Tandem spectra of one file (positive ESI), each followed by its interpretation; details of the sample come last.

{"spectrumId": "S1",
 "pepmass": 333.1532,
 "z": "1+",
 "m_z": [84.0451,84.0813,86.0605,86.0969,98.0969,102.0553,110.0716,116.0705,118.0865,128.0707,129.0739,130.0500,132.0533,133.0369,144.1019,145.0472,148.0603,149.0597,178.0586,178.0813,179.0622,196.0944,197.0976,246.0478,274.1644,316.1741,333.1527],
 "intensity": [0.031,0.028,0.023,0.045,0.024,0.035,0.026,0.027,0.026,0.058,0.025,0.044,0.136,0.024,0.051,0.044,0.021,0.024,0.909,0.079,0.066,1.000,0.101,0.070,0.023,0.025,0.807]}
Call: Likely formula C14H22N4O4 ([M+Na]+, ion C14H22N4NaO4+). Another ion of the same compound would help confirm this. (p = 0.93). tR 88 s.
Peaks:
86.0969 C5H12N+
128.0707 C6H10NO2+
130.0500 C5H8NO3+
132.0533 C5H7N3Na+
144.1019 C7H14NO2+
145.0472 C4H10NaO4+
178.0586 C6H9N3NaO2+
196.0944 C8H15NNaO3+
333.1527 C14H22N4NaO4+ precursor

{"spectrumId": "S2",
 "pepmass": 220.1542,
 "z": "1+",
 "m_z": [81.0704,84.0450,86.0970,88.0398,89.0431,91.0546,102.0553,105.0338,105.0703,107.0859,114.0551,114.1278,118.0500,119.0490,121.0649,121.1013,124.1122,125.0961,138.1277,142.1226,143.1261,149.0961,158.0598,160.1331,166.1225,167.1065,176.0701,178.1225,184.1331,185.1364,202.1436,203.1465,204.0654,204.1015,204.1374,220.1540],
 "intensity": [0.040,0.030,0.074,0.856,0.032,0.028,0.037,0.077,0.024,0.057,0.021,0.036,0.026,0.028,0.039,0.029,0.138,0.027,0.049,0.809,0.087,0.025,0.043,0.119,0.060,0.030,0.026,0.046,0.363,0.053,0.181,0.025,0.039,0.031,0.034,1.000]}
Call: Ion formula C10H22NO4+; adduct and structure open. (p = 1.00). tR 91 s.
Peaks:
81.0704 C6H9+
86.0970 C5H12N+
88.0398 C3H6NO2+
102.0553 C4H8NO2+
105.0338 C7H5O+
107.0859 C8H11+
114.1278 C7H16N+
121.0649 C8H9O+
124.1122 C8H14N+
138.1277 C9H16N+
142.1226 C8H16NO+
160.1331 C8H18NO2+
166.1225 C10H16NO+
184.1331 C10H18NO2+
202.1436 C10H20NO3+
220.1540 C10H22NO4+ precursor

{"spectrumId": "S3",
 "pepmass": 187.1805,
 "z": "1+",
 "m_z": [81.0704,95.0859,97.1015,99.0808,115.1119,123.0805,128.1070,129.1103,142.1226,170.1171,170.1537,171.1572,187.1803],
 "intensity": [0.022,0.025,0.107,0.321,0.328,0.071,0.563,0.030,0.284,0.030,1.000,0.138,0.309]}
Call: Likely formula C10H22N2O ([M+H]+, ion C10H23N2O+). Class: Carboximidic acids and derivatives. (p = 0.94). tR 91 s.
Peaks:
97.1015 C7H13+
99.0808 C6H11O+
115.1119 C7H15O+
128.1070 C7H14NO+
142.1226 C8H16NO+
170.1537 C10H20NO+
187.1803 C10H23N2O+ precursor

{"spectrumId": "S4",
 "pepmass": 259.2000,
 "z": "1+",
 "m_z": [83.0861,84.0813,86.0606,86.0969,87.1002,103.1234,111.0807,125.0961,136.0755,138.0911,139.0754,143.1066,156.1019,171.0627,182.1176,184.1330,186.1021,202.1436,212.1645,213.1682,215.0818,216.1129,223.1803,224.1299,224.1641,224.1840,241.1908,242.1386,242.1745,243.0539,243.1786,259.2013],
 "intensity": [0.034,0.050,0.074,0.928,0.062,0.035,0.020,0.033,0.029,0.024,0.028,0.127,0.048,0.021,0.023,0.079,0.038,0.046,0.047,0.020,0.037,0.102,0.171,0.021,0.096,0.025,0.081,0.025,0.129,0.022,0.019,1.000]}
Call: Likely formula C13H26N2O3 ([M+H]+, ion C13H27N2O3+). Class: Fatty Acyls. (p = 0.92). tR 91 s.
Peaks:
84.0813 C5H10N+
86.0606 C4H8NO+
86.0969 C5H12N+
143.1066 C8H15O2+
156.1019 C8H14NO2+
184.1330 C10H18NO2+
202.1436 C10H20NO3+
212.1645 C12H22NO2+
223.1803 C13H23N2O+
224.1641 C13H22NO2+
241.1908 C13H25N2O2+
259.2013 C13H27N2O3+ precursor
Ranked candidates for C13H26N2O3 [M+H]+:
NCCCCCNC(=O)CCCCCCC(=O)O (in silico) 16%
other 84%

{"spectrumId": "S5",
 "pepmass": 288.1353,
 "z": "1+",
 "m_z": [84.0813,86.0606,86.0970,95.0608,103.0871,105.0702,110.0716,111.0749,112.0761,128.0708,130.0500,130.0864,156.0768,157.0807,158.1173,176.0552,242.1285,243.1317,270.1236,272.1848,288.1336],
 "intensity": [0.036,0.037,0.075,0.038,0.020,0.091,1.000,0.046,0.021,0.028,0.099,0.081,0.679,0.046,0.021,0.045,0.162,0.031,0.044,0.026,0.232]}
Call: Ion formula C15H18N3O3+; adduct and structure open. Class: Carboxylic acids and derivatives. (p = 0.99). tR 91 s.
Peaks:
86.0970 C5H12N+
105.0702 C8H9+
110.0716 C5H8N3+
130.0500 C5H8NO3+
130.0864 C6H12NO2+
156.0768 C6H10N3O2+
242.1285 C14H16N3O+
270.1236 C15H16N3O2+
288.1336 C15H18N3O3+ precursor

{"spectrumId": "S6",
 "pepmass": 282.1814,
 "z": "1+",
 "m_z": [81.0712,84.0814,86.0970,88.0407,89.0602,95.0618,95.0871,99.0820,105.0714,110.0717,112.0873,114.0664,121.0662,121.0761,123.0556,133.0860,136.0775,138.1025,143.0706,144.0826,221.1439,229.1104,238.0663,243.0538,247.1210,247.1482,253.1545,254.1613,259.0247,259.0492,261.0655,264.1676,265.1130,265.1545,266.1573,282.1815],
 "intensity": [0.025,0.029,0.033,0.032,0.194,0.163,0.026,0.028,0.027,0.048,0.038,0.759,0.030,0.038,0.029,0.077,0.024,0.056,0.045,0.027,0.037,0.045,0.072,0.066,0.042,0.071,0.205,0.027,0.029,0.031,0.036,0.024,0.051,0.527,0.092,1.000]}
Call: Ion formula C14H24N3O3+; adduct and structure open. (p = 0.97). tR 91 s.
Peaks:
86.0970 C5H12N+
110.0717 C5H8N3+
112.0873 C5H10N3+
114.0664 C4H8N3O+
121.0761 C7H9N2+
138.1025 C7H12N3+
143.0706 C7H11O3+
253.1545 C13H21N2O3+
265.1545 C14H21N2O3+
282.1815 C14H24N3O3+ precursor
Ranked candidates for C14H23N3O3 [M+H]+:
O=C(O)CCCCCCCC(=O)NCCc1cnc[nH]1 (in silico) 12%
3-(1H-imidazol-5-yl)-2-(octanoylamino)propanoic acid, CCCCCCCC(=O)NC(Cc1cnc[nH]1)C(=O)O 6%
His-C8:0, CCCCCCCC(=O)NC(Cc1ncc[nH]1)C(=O)O 5%
other 77%

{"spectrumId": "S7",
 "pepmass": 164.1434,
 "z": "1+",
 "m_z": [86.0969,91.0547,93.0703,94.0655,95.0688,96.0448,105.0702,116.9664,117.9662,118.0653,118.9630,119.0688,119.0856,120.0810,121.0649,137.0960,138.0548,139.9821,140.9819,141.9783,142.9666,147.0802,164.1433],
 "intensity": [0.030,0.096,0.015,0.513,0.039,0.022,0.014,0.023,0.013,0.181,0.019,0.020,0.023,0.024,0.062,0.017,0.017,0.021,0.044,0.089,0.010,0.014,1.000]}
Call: Likely formula C11H17N ([M+H]+, ion C11H18N+). (p = 0.94). tR 92 s.
Peaks:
86.0969 C5H12N+
91.0547 C7H7+
94.0655 C6H8N+
119.0856 C9H11+
120.0810 C8H10N+
164.1433 C11H18N+ precursor

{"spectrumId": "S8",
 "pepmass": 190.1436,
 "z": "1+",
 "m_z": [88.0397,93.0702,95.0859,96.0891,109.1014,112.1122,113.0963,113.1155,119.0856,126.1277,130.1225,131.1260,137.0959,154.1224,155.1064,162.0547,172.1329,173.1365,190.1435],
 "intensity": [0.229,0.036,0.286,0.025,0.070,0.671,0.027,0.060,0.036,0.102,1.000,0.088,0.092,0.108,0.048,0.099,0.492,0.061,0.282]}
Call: Ion formula C9H20NO3+; adduct and structure open. Class: Carboxylic acids and derivatives. (p = 1.00). tR 92 s.
Peaks:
88.0397 C3H6NO2+
95.0859 C7H11+
109.1014 C8H13+
112.1122 C7H14N+
126.1277 C8H16N+
130.1225 C7H16NO+
137.0959 C9H13O+
154.1224 C9H16NO+
155.1064 C9H15O2+
172.1329 C9H18NO2+
190.1435 C9H20NO3+ precursor

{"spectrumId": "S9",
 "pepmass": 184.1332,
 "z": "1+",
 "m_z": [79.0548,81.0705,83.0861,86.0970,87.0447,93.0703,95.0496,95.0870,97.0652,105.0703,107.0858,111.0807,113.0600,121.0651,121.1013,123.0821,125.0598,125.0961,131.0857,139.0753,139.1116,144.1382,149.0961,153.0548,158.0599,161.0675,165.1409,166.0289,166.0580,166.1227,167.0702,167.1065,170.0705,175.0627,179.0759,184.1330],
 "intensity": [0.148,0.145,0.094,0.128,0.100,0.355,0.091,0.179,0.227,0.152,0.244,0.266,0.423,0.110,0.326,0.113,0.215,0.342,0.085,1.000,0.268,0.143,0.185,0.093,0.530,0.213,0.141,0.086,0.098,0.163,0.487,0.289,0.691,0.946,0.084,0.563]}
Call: Ion formula C10H18NO2+; adduct and structure open. Possibly formed in the source. (p = 0.98). tR 93 s.
Peaks:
79.0548 C6H7+
81.0705 C6H9+
83.0861 C6H11+
86.0970 C5H12N+
87.0447 C4H7O2+
93.0703 C7H9+
95.0496 C6H7O+
97.0652 C6H9O+
105.0703 C8H9+
107.0858 C8H11+
111.0807 C7H11O+
113.0600 C6H9O2+
121.0651 C8H9O+
125.0598 C7H9O2+
131.0857 C10H11+
139.0753 C8H11O2+
139.1116 C9H15O+
149.0961 C10H13O+
166.1227 C10H16NO+
167.1065 C10H15O2+
184.1330 C10H18NO2+ precursor

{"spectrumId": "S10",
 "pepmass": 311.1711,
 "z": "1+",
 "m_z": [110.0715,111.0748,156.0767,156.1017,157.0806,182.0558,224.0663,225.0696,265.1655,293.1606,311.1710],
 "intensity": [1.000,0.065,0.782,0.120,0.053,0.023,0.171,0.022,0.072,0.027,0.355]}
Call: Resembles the [M+H]+ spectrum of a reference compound (CCCCC(=O)NC(Cc1c[nH]cn1)C(=O)O, m/z 240.1343); the precursor differs by +C3H5NO. Likely C14H22N4O4, observed as [M+H]+. Treat the relationship as a lead only. tR 95 s.
Peaks:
110.0715 C5H8N3+
156.0767 C6H10N3O2+
156.1017 C8H14NO2+
265.1655 C13H21N4O2+
293.1606 C14H21N4O3+
311.1710 C14H23N4O4+ precursor

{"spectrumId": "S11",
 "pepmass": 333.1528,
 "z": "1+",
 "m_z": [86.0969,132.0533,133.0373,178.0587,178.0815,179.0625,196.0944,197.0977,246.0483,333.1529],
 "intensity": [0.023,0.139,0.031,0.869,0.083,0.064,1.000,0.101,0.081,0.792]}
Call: Likely formula C14H22N4O4 ([M+Na]+, ion C14H22N4NaO4+). Another ion of the same compound would help confirm this. (p = 0.93). tR 95 s.
Peaks:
132.0533 C5H7N3Na+
178.0587 C6H9N3NaO2+
196.0944 C8H15NNaO3+
246.0483 C9H9N3NaO4+
333.1529 C14H22N4NaO4+ precursor

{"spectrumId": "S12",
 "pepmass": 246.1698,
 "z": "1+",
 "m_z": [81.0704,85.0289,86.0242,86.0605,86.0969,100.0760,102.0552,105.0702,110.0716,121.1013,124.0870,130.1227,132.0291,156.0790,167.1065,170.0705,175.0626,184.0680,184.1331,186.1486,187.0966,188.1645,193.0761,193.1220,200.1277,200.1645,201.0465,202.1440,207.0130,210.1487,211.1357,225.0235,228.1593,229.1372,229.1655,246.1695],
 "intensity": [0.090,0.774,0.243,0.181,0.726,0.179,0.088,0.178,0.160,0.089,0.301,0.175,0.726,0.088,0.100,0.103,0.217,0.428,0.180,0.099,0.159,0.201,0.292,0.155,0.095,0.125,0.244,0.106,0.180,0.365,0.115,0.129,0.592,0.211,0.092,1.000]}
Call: Ion formula C12H24NO4+; adduct and structure open. (p = 0.98). tR 97 s.
Peaks:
81.0704 C6H9+
85.0289 C4H5O2+
86.0242 C3H4NO2+
86.0605 C4H8NO+
86.0969 C5H12N+
100.0760 C5H10NO+
102.0552 C4H8NO2+
105.0702 C8H9+
130.1227 C7H16NO+
132.0291 C4H6NO4+
167.1065 C10H15O2+
184.1331 C10H18NO2+
186.1486 C10H20NO2+
187.0966 C9H15O4+
188.1645 C10H22NO2+
193.1220 C12H17O2+
200.1277 C10H18NO3+
200.1645 C11H22NO2+
202.1440 C10H20NO3+
210.1487 C12H20NO2+
228.1593 C12H22NO3+
246.1695 C12H24NO4+ precursor

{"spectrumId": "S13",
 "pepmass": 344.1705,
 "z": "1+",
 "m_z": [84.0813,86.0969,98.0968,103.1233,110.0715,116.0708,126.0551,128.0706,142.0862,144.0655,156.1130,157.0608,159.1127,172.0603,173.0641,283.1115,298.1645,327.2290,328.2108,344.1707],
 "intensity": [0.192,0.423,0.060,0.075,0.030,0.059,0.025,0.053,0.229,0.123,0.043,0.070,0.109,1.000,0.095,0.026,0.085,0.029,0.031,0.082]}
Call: Best ion formula, uncertain: C16H26NO7+. (p = 0.65). tR 98 s.
Peaks:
84.0813 C5H10N+
86.0969 C5H12N+
98.0968 C6H12N+
116.0708 C5H10NO2+
128.0706 C6H10NO2+
142.0862 C7H12NO2+
144.0655 C6H10NO3+
172.0603 C7H10NO4+
298.1645 C15H24NO5+
344.1707 C16H26NO7+ precursor

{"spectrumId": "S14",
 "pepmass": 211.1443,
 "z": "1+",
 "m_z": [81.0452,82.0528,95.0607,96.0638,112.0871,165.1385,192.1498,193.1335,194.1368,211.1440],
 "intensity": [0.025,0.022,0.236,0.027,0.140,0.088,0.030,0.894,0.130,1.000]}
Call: Likely formula C11H18N2O2 ([M+H]+, ion C11H19N2O2+). (p = 0.90). tR 99 s.
Peaks:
95.0607 C5H7N2+
165.1385 C10H17N2+
193.1335 C11H17N2O+
211.1440 C11H19N2O2+ precursor
Ranked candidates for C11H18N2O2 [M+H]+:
8-(1H-imidazol-5-yl)octanoic acid, O=C(O)CCCCCCCc1cnc[nH]1 49%
other 51%

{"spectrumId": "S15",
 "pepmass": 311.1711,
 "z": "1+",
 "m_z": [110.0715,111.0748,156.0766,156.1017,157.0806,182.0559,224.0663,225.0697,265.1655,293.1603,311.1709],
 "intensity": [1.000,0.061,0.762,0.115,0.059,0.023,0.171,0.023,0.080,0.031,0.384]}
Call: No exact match. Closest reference: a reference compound, CCCCC(=O)NC(Cc1c[nH]cn1)C(=O)O ([M+H]+ 240.1343), shifted by +71.0371 (+C3H5NO). Likely C14H22N4O4, observed as [M+H]+. The formula is firmer than the structure. tR 100 s.
Peaks:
110.0715 C5H8N3+
156.0766 C6H10N3O2+
156.1017 C8H14NO2+
265.1655 C13H21N4O2+
293.1603 C14H21N4O3+
311.1709 C14H23N4O4+ precursor

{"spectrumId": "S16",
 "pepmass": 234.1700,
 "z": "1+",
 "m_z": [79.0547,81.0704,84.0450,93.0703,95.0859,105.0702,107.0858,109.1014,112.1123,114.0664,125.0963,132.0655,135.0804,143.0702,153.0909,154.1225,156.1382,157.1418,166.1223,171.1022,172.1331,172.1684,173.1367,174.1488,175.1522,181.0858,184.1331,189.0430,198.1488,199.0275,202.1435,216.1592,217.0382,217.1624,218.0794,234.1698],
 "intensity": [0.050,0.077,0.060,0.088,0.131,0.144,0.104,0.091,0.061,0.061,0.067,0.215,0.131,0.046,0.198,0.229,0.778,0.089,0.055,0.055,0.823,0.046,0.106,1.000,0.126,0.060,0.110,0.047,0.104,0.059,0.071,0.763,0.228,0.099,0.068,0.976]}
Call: Likely formula C11H23NO4 ([M+H]+, ion C11H24NO4+). Class: Carboxylic acids and derivatives. (p = 0.85). tR 101 s.
Peaks:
79.0547 C6H7+
81.0704 C6H9+
84.0450 C4H6NO+
93.0703 C7H9+
95.0859 C7H11+
105.0702 C8H9+
107.0858 C8H11+
109.1014 C8H13+
112.1123 C7H14N+
132.0655 C5H10NO3+
135.0804 C9H11O+
153.0909 C9H13O2+
154.1225 C9H16NO+
156.1382 C9H18NO+
166.1223 C10H16NO+
171.1022 C9H15O3+
172.1331 C9H18NO2+
174.1488 C9H20NO2+
184.1331 C10H18NO2+
198.1488 C11H20NO2+
202.1435 C10H20NO3+
216.1592 C11H22NO3+
234.1698 C11H24NO4+ precursor

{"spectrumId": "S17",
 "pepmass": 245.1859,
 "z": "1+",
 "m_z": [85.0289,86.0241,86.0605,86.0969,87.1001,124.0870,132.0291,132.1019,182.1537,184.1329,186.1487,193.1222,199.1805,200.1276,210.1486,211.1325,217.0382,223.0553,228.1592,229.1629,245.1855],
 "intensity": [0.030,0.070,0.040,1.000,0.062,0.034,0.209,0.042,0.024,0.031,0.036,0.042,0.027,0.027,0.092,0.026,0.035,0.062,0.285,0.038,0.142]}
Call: Likely formula C12H24N2O3 ([M+H]+, ion C12H25N2O3+). (p = 0.92). tR 102 s.
Peaks:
86.0241 C3H4NO2+
86.0605 C4H8NO+
86.0969 C5H12N+
132.1019 C6H14NO2+
210.1486 C12H20NO2+
228.1592 C12H22NO3+
245.1855 C12H25N2O3+ precursor
Ranked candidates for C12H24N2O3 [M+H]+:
Leucylleucine, CC(C)CC(N)C(=O)NC(CC(C)C)C(=O)O 26%
H-Leu-Ile-OH, CCC(C)C(NC(=O)C(N)CC(C)C)C(=O)O 10%
H-Ile-Leu-OH, CCC(C)C(N)C(=O)NC(CC(C)C)C(=O)O 3%
other 61%

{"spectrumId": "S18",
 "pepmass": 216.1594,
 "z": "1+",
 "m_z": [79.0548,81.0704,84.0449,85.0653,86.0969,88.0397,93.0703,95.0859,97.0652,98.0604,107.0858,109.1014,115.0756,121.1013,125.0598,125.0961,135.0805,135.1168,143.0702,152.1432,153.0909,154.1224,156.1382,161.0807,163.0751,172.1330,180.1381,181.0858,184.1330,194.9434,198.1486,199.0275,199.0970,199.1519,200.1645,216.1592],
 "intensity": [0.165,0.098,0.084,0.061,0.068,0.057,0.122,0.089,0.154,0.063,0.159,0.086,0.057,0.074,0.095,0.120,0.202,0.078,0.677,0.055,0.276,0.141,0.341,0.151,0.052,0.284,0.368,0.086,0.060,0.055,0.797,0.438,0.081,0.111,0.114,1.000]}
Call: Ion formula C11H22NO3+; adduct and structure open. (p = 0.98). tR 102 s.
Peaks:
79.0548 C6H7+
81.0704 C6H9+
84.0449 C4H6NO+
85.0653 C5H9O+
86.0969 C5H12N+
88.0397 C3H6NO2+
93.0703 C7H9+
95.0859 C7H11+
97.0652 C6H9O+
98.0604 C5H8NO+
107.0858 C8H11+
109.1014 C8H13+
115.0756 C6H11O2+
135.0805 C9H11O+
143.0702 C7H11O3+
152.1432 C10H18N+
153.0909 C9H13O2+
154.1224 C9H16NO+
156.1382 C9H18NO+
172.1330 C9H18NO2+
180.1381 C11H18NO+
184.1330 C10H18NO2+
198.1486 C11H20NO2+
216.1592 C11H22NO3+ precursor

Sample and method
Source given for the study: Homo sapiens
Mass spectrometer: Q Exactive
Preparation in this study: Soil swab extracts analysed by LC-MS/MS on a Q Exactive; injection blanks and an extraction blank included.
Health: post rupture
Time: 18 days since placement
Material: soil beneath corpse left hip
Treatment: corpse decomposition
Setting: pine forest
Dataset: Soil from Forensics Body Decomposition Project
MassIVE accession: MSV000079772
